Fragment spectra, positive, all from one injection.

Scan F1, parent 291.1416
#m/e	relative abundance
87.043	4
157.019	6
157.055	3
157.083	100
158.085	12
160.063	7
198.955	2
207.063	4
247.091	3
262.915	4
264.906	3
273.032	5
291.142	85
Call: Ion C11H24NaO7+, likely [M+Na]+ of C11H24O7; structure open. Another ion of the same compound would help confirm this. It comes off at 1.2 min.
Peaks:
  291.142 C11H24NaO7+ precursor
  157.083 C6H14NaO3+

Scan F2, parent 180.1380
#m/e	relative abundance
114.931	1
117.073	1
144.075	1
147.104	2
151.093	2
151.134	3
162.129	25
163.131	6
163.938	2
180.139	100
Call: Ion formula C11H18NO+; adduct and structure open. It comes off at 1.3 min.
Peaks:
  180.139 C11H18NO+ precursor
  162.129 C11H16N+ (H2O lost)

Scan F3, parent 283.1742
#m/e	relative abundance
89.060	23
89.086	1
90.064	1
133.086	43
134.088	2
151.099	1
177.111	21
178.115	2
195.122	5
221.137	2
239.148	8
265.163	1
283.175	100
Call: Level 2: Hexaethylene glycol | C12H26O7 | [M+H]+ | OCCOCCOCCOCCOCCOCCO. It comes off at 2.1 min.
Peaks:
  283.175 C12H27O7+ precursor
  239.148 C10H23O6+ (C2H4O lost)
  195.122 C8H19O5+ (piece *OCCOCCOCCOCCO)
  177.111 C8H17O4+ (piece *CCOCCOCCOCCO)
  133.086 C6H13O3+ (piece *CCOCCOCCO)
  89.060 C4H9O2+ (piece *CCOCCO)

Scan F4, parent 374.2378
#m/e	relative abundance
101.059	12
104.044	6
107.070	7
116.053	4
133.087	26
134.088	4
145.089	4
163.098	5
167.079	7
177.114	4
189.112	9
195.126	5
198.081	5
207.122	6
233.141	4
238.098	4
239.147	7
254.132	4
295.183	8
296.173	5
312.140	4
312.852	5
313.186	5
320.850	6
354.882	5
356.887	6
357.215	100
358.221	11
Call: Ion C15H36NO9+, likely [M+NH4]+ of C15H32O9; structure open. Class: Glycerolipids. It comes off at 2.2 min.
Peaks:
  357.215 C15H33O9+ (NH3 lost)
  313.186 C13H29O8+ (C2H7NO lost)
  296.173 C12H26NO7+ (C3H10O2 lost)
  239.147 C10H23O6+
  189.112 C9H17O4+
  163.098 C7H15O4+
  133.087 C6H13O3+
  107.070 C4H11O3+
  101.059 C5H9O2+
Ranked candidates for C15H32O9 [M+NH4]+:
  OCCOCCOCCOCCOCC(O)COCCOCCO (in silico), p=6%
  1,3-bis[2-[2-(2-hydroxyethoxy)ethoxy]ethoxy]propan-2-ol, OCCOCCOCCOCC(O)COCCOCCOCCO, p=5%
  OCCOCCOCCOCCOCCOCC(O)COCCO (in silico), p=3%
  none of these, p=86%

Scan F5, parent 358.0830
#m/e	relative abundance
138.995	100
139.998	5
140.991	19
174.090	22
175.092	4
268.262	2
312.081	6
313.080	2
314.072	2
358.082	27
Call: Putatively Indomethacin (C19H16ClNO4, [M+H]+): COc1ccc2c(c1)c(CC(=O)O)c(C)n2C(=O)c1ccc(Cl)cc1. It comes off at 5.2 min.
Peaks:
  358.082 C19H17ClNO4+ precursor
  174.090 C11H12NO+
  138.995 C7H4ClO+ (piece *C(=O)c1ccc(Cl)cc1)

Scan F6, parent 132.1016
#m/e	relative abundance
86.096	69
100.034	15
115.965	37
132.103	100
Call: Ion C6H14NO2+, likely [M+H]+ of C6H13NO2; structure open. It comes off at 8.6 min.
Peaks:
  132.103 C6H14NO2+ precursor
  86.096 C5H12N+ (CH2O2 lost)
Ranked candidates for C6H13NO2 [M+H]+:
  Isoleucine, CCC(C)C(N)C(=O)O, p=30%
  Leucine, CC(C)CC(N)C(=O)O, p=4%
  none of these, p=66%

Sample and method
Source: Homo sapiens
Acquired on: maXis
Preparation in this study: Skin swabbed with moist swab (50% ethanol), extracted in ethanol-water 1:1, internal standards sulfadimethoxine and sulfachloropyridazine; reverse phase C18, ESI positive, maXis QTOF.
Run details: clinical group: healthy; extract: ethanol-water 1:1; method: C18 reverse phase, ESI positive, maXis; material: facial skin swab
Project: Shiseido skin samples
